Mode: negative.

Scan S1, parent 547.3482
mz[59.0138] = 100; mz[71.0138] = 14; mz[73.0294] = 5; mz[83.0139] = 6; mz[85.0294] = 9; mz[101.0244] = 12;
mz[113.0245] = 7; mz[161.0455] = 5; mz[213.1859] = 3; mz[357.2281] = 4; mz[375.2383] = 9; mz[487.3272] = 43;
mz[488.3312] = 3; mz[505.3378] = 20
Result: Composition C28H51O10-; not identified further. CE 27.5.
Fragment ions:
  59.0138: C2H3O2-
  71.0138: C3H3O2-
  73.0294: C3H5O2-
  83.0139: C4H3O2-
  85.0294: C4H5O2-
  101.0244: C4H5O3-
  113.0245: C5H5O3-
  161.0455: C6H9O5-
  357.2281: C19H33O6-
  375.2383: C19H35O7-
  487.3272: C26H47O8-
  505.3378: C26H49O9-

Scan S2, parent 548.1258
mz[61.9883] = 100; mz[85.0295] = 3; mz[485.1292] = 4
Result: The ion is best explained as C21H26NO16-. CE 27.5.

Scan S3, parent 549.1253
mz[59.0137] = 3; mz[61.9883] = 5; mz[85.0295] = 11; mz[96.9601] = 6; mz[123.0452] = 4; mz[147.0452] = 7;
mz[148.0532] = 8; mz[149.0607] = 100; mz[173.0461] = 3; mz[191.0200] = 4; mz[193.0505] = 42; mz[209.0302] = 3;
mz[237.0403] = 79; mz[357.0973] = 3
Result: Likely formula C25H26O14 ([M-H]-, ion C25H25O14-). CE 27.5.
Fragment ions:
  85.0295: C4H5O2-
  123.0452: C7H7O2-
  147.0452: C9H7O2-
  149.0607: C9H9O2-
  191.0200: C6H7O7-
  193.0505: C10H9O4-
  237.0403: C11H9O6-

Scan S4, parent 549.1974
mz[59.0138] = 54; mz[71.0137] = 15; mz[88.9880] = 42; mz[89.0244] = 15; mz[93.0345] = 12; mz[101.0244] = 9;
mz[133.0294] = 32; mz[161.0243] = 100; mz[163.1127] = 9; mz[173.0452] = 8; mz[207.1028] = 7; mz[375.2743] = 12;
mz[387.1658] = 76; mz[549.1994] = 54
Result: Composition C27H33O12-; not identified further. CE 27.5.
Fragment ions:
  59.0138: C2H3O2-
  71.0137: C3H3O2-
  88.9880: C2HO4-
  89.0244: C3H5O3-
  93.0345: C6H5O-
  101.0244: C4H5O3-
  133.0294: C8H5O2-
  161.0243: C9H5O3-
  163.1127: C11H15O-
  173.0452: C7H9O5-
  207.1028: C12H15O3-
  387.1658: C18H27O9-
  549.1994: C27H33O12- (precursor)

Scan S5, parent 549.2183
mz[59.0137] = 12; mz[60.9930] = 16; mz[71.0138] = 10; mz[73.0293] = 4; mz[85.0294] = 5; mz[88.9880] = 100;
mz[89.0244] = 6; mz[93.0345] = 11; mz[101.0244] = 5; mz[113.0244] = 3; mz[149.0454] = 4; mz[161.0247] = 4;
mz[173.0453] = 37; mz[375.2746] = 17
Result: Level 4: C24H37O14-. CE 27.5.
Fragment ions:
  59.0137: C2H3O2-
  60.9930: CHO3-
  71.0138: C3H3O2-
  73.0293: C3H5O2-
  85.0294: C4H5O2-
  88.9880: C2HO4-
  89.0244: C3H5O3-
  93.0345: C6H5O-
  101.0244: C4H5O3-
  149.0454: C5H9O5-
  173.0453: C7H9O5-

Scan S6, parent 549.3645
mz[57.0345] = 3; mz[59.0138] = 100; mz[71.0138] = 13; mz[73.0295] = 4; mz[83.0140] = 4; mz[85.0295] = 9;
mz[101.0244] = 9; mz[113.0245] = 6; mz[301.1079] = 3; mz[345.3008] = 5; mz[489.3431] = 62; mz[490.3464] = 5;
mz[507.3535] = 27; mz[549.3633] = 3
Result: Composition C28H53O10-; not identified further. CE 27.5.
Fragment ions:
  59.0138: C2H3O2-
  71.0138: C3H3O2-
  73.0295: C3H5O2-
  83.0140: C4H3O2-
  85.0295: C4H5O2-
  101.0244: C4H5O3-
  113.0245: C5H5O3-
  345.3008: C20H41O4-
  489.3431: C26H49O8-
  507.3535: C26H51O9-
  549.3633: C28H53O10- (precursor)

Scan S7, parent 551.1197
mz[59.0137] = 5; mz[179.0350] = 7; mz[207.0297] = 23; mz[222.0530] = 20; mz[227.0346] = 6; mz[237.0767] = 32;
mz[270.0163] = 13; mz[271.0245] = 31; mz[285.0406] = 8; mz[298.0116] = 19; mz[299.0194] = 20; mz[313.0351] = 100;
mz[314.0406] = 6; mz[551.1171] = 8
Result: Composition C28H23O12-; not identified further. CE 27.5.
Fragment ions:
  59.0137: C2H3O2-
  179.0350: C9H7O4-
  207.0297: C10H7O5-
  222.0530: C11H10O5-•
  227.0346: C13H7O4-
  237.0767: C12H13O5-
  285.0406: C15H9O6-
  313.0351: C16H9O7-
  551.1171: C28H23O12- (precursor)

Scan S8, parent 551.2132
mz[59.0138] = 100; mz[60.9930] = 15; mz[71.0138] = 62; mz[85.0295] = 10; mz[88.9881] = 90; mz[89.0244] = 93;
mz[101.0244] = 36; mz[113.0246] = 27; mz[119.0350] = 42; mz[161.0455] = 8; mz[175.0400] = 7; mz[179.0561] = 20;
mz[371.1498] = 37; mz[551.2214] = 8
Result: Likely formula C27H36O12 ([M-H]-, ion C27H35O12-). CE 27.5.
Fragment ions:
  59.0138: C2H3O2-
  60.9930: CHO3-
  71.0138: C3H3O2-
  85.0295: C4H5O2-
  88.9881: C2HO4-
  89.0244: C3H5O3-
  101.0244: C4H5O3-
  113.0246: C5H5O3-
  119.0350: C4H7O4-
  161.0455: C6H9O5-
  175.0400: C10H7O3-
  179.0561: C6H11O6-
  371.1498: C21H23O6-
